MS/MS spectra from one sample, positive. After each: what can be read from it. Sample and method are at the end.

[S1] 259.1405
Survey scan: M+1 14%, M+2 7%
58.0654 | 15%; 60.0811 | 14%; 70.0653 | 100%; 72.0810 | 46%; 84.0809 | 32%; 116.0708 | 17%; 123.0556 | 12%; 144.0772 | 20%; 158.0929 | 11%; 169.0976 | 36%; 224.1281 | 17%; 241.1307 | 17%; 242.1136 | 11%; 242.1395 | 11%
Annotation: Not annotated. tR 1290 s. Collision energy 53.

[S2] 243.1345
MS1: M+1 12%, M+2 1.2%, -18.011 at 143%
70.0653 | 5% "C4H8N+ loss of C7H11NO4"; 84.0810 | 3% "C5H10N+ loss of C6H9NO4"; 95.0606 | 3% "C5H7N2+ loss of C6H12O4"; 109.0762 | 8% "C6H9N2+ loss of C5H10O4"; 123.0555 | 7% "C6H7N2O+ loss of C5H12O3"; 125.0713 | 7% "C6H9N2O+ loss of C5H10O3"; 125.1078 | 4% "C7H13N2+ loss of C4H6O4"; 137.0712 | 18% "C7H9N2O+ loss of C4H10O3"; 138.0794 | 5% "C7H10N2O+•"; 152.0948 | 5% "C8H12N2O+•"; 153.1026 | 27% "C8H13N2O+ loss of C3H6O3"; 197.1403 | 6%; 226.1192 | 4%; 243.1342 | 100% "C11H19N2O4+ (precursor)"
Annotation: Composition C11H19N2O4+; not identified further. (p = 0.97). tR 1294 s. Collision energy 53.

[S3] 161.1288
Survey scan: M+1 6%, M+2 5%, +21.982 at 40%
70.0653 | 100% "C4H8N+ loss of C3H9NO2"; 71.0687 | 4%; 72.0810 | 10% "C4H10N+ loss of C3H7NO2"; 84.0809 | 20% "C5H10N+ loss of C2H7NO2"; 126.0553 | 3%; 130.0866 | 58% "C6H12NO2+ loss of CH5N"; 131.0900 | 4%; 144.0659 | 3%; 144.1023 | 10% "C7H14NO2+ loss of NH3"; 161.1288 | 6% "C7H17N2O2+ (precursor)"
Annotation: Composition C7H17N2O2+; not identified further. (p = 1.00). tR 1293 s. Collision energy 53.

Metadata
Organism listed for the study: Mus musculus
MS platform: Thermo Q Exactive Orbitrap
Preparation in this study: Stool homogenized in 50% acetonitrile, extracted with cold methanol containing labelled internal standards; 10 uL injected on HILIC (ZIC-pHILIC) LC-MS, Q Exactive Orbitrap, full scan with polarity switching, 85-1275 m/z; IDEOM processing.
Sample: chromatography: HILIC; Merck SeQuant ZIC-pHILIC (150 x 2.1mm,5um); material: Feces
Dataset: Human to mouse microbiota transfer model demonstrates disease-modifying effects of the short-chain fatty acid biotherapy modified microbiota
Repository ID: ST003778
